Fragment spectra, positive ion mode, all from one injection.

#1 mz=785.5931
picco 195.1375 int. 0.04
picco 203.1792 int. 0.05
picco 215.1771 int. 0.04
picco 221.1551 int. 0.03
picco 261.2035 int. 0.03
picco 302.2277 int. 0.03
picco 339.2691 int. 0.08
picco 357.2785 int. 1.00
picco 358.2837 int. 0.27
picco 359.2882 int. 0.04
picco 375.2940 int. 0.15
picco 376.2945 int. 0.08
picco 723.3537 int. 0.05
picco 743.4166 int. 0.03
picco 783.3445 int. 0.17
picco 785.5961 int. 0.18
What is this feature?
The ion is C48H81O8+. RT = 5.5 min.
Peak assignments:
- 785.5961 = precursor
- 357.2785 = C24H37O2+
- 339.2691 = C24H35O+
- 203.1792 = C15H23+

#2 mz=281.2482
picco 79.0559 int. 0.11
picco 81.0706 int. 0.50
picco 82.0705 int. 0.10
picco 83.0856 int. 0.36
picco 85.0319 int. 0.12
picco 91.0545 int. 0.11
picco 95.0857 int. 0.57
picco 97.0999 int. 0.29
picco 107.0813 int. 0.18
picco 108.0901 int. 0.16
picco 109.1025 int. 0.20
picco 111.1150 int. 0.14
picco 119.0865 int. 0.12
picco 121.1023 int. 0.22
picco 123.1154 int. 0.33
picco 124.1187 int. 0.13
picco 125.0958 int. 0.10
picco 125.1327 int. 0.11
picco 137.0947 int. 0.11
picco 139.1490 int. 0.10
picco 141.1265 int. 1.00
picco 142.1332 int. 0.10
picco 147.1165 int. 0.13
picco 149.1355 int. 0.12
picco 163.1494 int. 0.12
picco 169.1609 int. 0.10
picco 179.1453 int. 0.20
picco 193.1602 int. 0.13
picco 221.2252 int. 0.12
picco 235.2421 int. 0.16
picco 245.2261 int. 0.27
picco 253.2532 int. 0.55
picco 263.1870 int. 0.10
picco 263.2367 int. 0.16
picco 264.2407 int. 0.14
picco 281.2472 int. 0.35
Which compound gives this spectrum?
The ion is C18H33O2+. RT = 6.7 min.
Peak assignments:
- 281.2472 = precursor
- 263.2367 = C18H31O+
- 253.2532 = C17H33O+
- 245.2261 = C18H29+
- 235.2421 = C17H31+
- 221.2252 = C16H29+
- 147.1165 = C11H15+
- 141.1265 = C9H17O+
- 125.1327 = C9H17+
- 125.0958 = C8H13O+
- 95.0857 = C7H11+
- 91.0545 = C7H7+
- 83.0856 = C6H11+
- 81.0706 = C6H9+

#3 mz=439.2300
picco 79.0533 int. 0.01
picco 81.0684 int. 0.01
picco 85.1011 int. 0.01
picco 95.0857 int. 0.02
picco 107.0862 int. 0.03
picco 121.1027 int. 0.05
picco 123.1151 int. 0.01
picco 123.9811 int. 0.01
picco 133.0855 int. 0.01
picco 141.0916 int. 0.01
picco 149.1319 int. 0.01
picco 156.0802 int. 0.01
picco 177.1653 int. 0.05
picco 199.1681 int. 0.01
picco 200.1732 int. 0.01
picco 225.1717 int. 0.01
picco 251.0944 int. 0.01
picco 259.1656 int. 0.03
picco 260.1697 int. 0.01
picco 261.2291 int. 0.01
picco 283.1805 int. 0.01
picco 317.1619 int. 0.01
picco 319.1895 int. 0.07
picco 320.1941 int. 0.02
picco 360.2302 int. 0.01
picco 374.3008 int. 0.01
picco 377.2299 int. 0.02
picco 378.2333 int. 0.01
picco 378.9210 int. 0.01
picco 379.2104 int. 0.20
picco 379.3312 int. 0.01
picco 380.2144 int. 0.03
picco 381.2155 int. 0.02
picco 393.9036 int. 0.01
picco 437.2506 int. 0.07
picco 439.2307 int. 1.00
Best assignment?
C21H36NaO8+; most likely C21H36O8 as [M+Na]+. No structure assigned. Likely class: Carboxylic acids and derivatives. RT = 5.8 min.
Peak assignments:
- 439.2307 = precursor
- 377.2299 = C20H34NaO5+
- 319.1895 = C19H27O4+
- 259.1656 = C15H24NaO2+
- 149.1319 = C11H17+
- 141.0916 = C8H13O2+
- 107.0862 = C8H11+
- 95.0857 = C7H11+
- 79.0533 = C6H7+

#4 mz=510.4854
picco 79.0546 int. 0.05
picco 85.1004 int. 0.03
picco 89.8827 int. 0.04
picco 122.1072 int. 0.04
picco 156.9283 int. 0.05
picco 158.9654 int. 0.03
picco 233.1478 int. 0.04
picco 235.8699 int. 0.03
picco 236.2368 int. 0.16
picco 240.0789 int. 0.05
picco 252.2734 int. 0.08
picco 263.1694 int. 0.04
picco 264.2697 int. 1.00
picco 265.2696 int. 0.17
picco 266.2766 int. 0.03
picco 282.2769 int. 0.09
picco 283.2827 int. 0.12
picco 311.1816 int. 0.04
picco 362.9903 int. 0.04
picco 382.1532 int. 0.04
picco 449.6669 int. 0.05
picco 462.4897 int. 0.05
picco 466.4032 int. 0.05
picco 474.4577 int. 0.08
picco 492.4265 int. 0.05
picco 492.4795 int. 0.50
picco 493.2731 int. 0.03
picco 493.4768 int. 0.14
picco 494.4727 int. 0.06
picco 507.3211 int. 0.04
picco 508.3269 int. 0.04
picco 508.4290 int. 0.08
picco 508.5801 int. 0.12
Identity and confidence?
Cer 18:1;O2/14:0, C32H63NO3, [M+H]+; ceramide by its class-specific fragments. Double-bond positions are not determined. RT = 9.3 min.
Peak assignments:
- 492.4795 = C32H62NO2+
- 282.2769 = C18H36NO+
- 264.2697 = C18H34N+
- 236.2368 = C16H30N+
- 79.0546 = C6H7+

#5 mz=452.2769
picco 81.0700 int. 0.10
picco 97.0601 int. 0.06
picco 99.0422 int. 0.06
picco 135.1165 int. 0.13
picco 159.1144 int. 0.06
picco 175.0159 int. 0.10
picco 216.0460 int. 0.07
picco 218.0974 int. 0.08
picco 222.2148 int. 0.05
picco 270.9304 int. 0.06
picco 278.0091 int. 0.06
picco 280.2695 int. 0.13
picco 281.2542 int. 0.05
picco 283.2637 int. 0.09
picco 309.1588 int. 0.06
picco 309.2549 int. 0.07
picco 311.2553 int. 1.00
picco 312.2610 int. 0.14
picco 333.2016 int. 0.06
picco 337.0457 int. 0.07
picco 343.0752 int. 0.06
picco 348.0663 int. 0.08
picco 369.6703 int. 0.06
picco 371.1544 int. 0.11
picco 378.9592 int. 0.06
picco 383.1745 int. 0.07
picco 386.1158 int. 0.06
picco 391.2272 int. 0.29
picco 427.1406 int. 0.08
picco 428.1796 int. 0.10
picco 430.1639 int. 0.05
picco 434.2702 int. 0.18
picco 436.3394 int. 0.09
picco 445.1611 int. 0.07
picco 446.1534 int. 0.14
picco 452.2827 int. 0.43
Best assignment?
lysophosphatidylethanolamine; LPE 16:1; C21H42NO7P; [M+H]+. RT = 5.5 min.
Peak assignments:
- 309.2549 = C16H38O3P+
- 283.2637 = C18H35O2+
- 175.0159 = C6H8O4P+
- 135.1165 = C10H15+
- 81.0700 = C6H9+

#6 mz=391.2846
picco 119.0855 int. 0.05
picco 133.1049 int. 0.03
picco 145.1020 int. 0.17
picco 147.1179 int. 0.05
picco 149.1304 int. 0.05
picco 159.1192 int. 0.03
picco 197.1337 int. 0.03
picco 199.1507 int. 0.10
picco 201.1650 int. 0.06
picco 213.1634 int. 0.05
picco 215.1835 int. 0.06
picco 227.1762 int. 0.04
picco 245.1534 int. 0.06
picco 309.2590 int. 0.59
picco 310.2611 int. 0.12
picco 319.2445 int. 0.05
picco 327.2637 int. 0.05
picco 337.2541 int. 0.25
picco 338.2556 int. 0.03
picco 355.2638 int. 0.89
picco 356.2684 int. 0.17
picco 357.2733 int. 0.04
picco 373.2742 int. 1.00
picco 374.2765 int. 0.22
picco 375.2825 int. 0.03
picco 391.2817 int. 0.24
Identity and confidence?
Neutral formula C24H38O4 ([M+H]+); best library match 12-Ketolithocholic acid, SMILES CC(CCC(=O)O)C1CCC2C3CCC4CC(O)CCC4(C)C3CC(=O)C12C. Belongs to Lipids and lipid-like molecules > Steroids and steroid derivatives. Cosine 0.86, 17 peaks. RT = 5.2 min.
Peak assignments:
- 391.2817 = precursor
- 373.2742 = C24H37O3+
- 355.2638 = C24H35O2+
- 245.1534 = C16H21O2+
- 213.1634 = C16H21+

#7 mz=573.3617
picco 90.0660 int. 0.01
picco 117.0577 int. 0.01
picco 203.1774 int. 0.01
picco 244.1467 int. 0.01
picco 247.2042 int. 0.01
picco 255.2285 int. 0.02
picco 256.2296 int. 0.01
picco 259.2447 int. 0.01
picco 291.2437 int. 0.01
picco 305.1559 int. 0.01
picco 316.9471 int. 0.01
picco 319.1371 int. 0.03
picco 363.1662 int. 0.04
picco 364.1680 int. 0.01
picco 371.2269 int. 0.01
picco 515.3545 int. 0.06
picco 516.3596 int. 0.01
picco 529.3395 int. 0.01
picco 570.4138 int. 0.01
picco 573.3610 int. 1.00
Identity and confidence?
C28H54NaO10+; most likely C28H54O10 as [M+Na]+. No structure assigned. RT = 6.9 min.
Peak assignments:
- 573.3610 = precursor
- 371.2269 = C16H35O9+
- 363.1662 = C16H27O9+
- 305.1559 = C12H26NaO7+
Ranked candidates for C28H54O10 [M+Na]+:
- CCCCCCCCCCCCCC(=O)OCCOCCOCCOCCOCCOCCOCC(=O)O (in silico), p=0.22
- other, p=0.78

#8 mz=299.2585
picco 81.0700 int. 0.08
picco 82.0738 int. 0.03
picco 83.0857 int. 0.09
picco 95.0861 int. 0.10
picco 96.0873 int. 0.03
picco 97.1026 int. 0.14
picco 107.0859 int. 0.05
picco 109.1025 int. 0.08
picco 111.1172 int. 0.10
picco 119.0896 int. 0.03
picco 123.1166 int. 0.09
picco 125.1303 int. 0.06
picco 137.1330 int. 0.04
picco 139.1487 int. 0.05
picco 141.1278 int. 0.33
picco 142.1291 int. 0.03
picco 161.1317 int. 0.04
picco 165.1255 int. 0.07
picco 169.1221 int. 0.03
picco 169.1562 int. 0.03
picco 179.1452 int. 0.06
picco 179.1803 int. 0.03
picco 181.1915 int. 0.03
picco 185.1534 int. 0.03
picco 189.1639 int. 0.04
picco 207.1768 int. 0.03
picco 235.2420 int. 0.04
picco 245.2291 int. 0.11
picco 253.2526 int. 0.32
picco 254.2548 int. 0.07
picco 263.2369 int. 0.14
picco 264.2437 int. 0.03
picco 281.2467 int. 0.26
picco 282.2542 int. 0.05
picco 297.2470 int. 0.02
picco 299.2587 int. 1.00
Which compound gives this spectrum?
The ion is C18H35O3+. RT = 6.7 min.
Peak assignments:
- 299.2587 = precursor
- 281.2467 = C18H33O2+
- 263.2369 = C18H31O+
- 253.2526 = C17H33O+
- 235.2420 = C17H31+
- 185.1534 = C11H21O2+
- 169.1221 = C10H17O2+
- 161.1317 = C12H17+
- 141.1278 = C9H17O+
- 139.1487 = C10H19+
- 137.1330 = C10H17+
- 123.1166 = C9H15+
- 111.1172 = C8H15+
- 107.0859 = C8H11+
- 95.0861 = C7H11+
- 83.0857 = C6H11+
- 81.0700 = C6H9+

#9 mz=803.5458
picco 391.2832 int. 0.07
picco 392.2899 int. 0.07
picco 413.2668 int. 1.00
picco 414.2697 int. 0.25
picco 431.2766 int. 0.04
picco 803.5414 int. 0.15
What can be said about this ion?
The ion is C48H76NaO8+. Likely class: Steroids and steroid derivatives. RT = 5.2 min

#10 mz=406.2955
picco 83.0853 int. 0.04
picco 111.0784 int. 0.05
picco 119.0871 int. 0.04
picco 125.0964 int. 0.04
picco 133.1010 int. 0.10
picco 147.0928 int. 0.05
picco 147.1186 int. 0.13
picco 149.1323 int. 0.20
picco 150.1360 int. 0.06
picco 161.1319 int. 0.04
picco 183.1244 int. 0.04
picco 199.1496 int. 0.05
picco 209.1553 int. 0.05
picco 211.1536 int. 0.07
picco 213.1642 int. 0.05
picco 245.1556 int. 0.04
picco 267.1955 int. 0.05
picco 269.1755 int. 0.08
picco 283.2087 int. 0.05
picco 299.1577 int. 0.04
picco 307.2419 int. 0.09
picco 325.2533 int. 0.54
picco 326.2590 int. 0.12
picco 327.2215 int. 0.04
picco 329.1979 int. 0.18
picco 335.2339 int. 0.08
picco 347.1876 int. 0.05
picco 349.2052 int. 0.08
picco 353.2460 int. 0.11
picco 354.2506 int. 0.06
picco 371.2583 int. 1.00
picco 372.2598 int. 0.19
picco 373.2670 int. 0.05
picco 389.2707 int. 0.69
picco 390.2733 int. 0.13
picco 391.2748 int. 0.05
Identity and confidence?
C24H40NO4+; most likely C24H36O4 as [M+NH4]+. No structure assigned. Likely class: Steroids and steroid derivatives. RT = 5.2 min.
Peak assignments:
- 371.2583 = C24H35O3+
- 353.2460 = C24H33O2+
- 325.2533 = C23H33O+
- 307.2419 = C23H31+
- 269.1755 = C15H25O4+
- 267.1955 = C16H27O3+
- 213.1642 = C16H21+
- 161.1319 = C12H17+
- 149.1323 = C11H17+
- 125.0964 = C8H13O+
- 83.0853 = C6H11+
Ranked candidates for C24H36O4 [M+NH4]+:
- 3,12-Diketocholanic acid, CC(CCC(=O)O)C1CCC2C3CCC4CC(=O)CCC4(C)C3CC(=O)C12C, p=0.40
- 3,7-Diketocholanic acid, CC(CCC(=O)O)C1CCC2C3C(=O)CC4CC(=O)CCC4(C)C3CCC12C, p=0.03
- other, p=0.57

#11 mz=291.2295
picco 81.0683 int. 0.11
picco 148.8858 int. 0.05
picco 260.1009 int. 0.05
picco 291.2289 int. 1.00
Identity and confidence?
The ion is C17H32NaO2+. This ion alone may not settle the call. RT = 6.8 min

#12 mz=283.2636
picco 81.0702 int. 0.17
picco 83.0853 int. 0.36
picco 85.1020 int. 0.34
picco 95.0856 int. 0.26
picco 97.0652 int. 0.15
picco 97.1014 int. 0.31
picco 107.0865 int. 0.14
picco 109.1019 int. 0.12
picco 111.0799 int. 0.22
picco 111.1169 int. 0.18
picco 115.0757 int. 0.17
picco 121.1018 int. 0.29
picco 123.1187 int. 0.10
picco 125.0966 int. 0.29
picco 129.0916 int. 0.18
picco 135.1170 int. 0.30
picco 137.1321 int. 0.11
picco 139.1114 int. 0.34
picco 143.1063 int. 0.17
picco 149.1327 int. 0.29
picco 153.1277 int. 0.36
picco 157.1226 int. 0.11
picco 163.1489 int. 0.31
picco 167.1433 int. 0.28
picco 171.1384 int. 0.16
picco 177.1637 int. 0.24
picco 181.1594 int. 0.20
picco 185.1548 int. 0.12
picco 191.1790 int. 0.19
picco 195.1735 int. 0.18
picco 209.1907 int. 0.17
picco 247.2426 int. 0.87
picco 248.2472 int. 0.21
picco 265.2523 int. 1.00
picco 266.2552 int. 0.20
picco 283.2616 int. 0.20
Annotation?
The ion is C18H35O2+. RT = 6.5 min.
Peak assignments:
- 283.2616 = precursor
- 265.2523 = C18H33O+
- 247.2426 = C18H31+
- 209.1907 = C14H25O+
- 195.1735 = C13H23O+
- 181.1594 = C12H21O+
- 171.1384 = C10H19O2+
- 167.1433 = C11H19O+
- 157.1226 = C9H17O2+
- 153.1277 = C10H17O+
- 149.1327 = C11H17+
- 143.1063 = C8H15O2+
- 139.1114 = C9H15O+
- 137.1321 = C10H17+
- 135.1170 = C10H15+
- 129.0916 = C7H13O2+
- 125.0966 = C8H13O+
- 121.1018 = C9H13+
- 115.0757 = C6H11O2+
- 111.1169 = C8H15+
- 111.0799 = C7H11O+
- 109.1019 = C8H13+
- 97.1014 = C7H13+
- 97.0652 = C6H9O+
- 95.0856 = C7H11+
- 85.1020 = C6H13+
- 83.0853 = C6H11+
- 81.0702 = C6H9+

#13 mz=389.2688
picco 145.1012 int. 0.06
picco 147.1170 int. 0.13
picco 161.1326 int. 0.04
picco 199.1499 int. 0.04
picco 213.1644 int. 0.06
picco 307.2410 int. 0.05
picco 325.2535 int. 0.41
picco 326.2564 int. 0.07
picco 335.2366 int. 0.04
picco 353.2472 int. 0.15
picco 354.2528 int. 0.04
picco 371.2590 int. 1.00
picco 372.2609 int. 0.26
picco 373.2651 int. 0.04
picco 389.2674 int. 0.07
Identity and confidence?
The ion is C24H37O4+. Likely class: Steroids and steroid derivatives. RT = 5.3 min.
Peak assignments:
- 389.2674 = precursor
- 371.2590 = C24H35O3+
- 353.2472 = C24H33O2+
- 325.2535 = C23H33O+
- 307.2410 = C23H31+
- 213.1644 = C16H21+
- 147.1170 = C11H15+
- 145.1012 = C11H13+

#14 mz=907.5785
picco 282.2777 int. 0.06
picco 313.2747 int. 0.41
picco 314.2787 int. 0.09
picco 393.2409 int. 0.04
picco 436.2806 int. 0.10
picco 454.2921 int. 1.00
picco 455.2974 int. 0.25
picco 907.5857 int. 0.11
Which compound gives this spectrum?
The ion is C42H89N2O14P2+. Likely class: Glycerophospholipids. RT = 5.9 min.
Peak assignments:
- 907.5857 = precursor
- 436.2806 = C21H43NO6P+
- 282.2777 = C18H36NO+

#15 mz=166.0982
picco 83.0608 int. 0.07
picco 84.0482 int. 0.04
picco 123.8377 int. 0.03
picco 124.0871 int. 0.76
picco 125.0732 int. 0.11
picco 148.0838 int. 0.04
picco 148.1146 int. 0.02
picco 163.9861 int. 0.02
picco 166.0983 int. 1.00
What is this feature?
C8H12N3O+; most likely C8H11N3O as [M+H]+. No structure assigned. Likely class: Organonitrogen compounds. RT = 9.1 min.
Peak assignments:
- 166.0983 = precursor
- 124.0871 = C6H10N3+
- 83.0608 = C4H7N2+
Ranked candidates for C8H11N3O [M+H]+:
- N-(4,6-dimethylpyrimidin-2-yl)acetamide, CC(=O)Nc1nc(C)cc(C)n1, p=0.05
- N-(2,5-dimethylpyrimidin-4-yl)acetamide, CC(=O)Nc1nc(C)ncc1C (in silico), p=0.05
- other, p=0.90

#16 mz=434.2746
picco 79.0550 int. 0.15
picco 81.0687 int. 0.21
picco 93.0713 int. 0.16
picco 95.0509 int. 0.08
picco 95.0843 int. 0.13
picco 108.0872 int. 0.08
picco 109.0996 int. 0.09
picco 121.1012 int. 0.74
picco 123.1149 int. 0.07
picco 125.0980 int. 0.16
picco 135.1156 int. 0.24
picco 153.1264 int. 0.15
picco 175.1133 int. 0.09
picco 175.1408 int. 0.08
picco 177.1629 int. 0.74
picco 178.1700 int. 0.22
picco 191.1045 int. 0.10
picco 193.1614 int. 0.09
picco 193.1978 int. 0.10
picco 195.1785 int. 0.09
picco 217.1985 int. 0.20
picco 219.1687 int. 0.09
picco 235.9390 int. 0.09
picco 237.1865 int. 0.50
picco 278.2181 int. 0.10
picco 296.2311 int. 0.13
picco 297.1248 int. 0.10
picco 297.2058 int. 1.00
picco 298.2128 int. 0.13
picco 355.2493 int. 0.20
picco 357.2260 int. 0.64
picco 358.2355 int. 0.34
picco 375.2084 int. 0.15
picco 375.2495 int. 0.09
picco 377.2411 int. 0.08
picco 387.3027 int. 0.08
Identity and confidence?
C21H40NO8+; most likely C21H36O8 as [M+NH4]+. No structure assigned. Likely class: Carboxylic acids and derivatives. RT = 5.8 min.
Peak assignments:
- 357.2260 = C19H33O6+
- 355.2493 = C20H35O5+
- 297.2058 = C17H29O4+
- 177.1629 = C13H21+
- 153.1264 = C10H17O+
- 135.1156 = C10H15+
- 121.1012 = C9H13+
- 81.0687 = C6H9+
- 79.0550 = C6H7+
Ranked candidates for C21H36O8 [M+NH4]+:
- [7-acetyloxy-4,4-bis(3-acetyloxypropyl)heptyl] acetate, CC(=O)OCCCC(CCCOC(C)=O)(CCCOC(C)=O)CCCOC(C)=O, p=0.07
- [(2S,3S,4R)-2,3,4-triacetyloxytridecyl] acetate, CCCCCCCCCC(OC(C)=O)C(OC(C)=O)C(COC(C)=O)OC(C)=O, p=0.05
- other, p=0.88

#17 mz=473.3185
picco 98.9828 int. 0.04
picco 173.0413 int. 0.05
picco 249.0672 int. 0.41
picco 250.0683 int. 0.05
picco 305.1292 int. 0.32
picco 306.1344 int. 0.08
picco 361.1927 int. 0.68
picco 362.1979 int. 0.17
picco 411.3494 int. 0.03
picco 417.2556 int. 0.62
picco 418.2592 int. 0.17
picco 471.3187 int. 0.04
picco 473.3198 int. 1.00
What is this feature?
C29H46O3P+; most likely C29H45O3P as [M+H]+. No structure assigned. Likely class: Benzene and substituted derivatives. RT = 8.4 min.
Peak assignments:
- 473.3198 = precursor
- 417.2556 = C25H38O3P+
- 361.1927 = C21H30O3P+
- 305.1292 = C17H22O3P+
- 249.0672 = C13H14O3P+
Ranked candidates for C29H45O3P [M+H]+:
- CC(C)(C)c1ccc(OP(C)(=O)Oc2ccc(C(C)(C)C)cc2C(C)(C)C)c(C(C)(C)C)c1, p=0.25
- bis(2,4-ditert-butylphenyl) methyl phosphite, COP(Oc1ccc(C(C)(C)C)cc1C(C)(C)C)Oc1ccc(C(C)(C)C)cc1C(C)(C)C, p=0.14
- Cc1cc(C(C)(C)C)c(OP(O)Oc2ccc(C(C)(C)C)cc2C(C)(C)C)c(C(C)(C)C)c1, p=0.11
- other, p=0.50

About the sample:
Source: Homo sapiens
Acquired on: maXis impact HD
Run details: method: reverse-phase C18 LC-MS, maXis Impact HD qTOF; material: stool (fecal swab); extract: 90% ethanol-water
Data set: American Gut Phase 1 - Metabolomics
Keywords: human, stool, fecal, metabolome
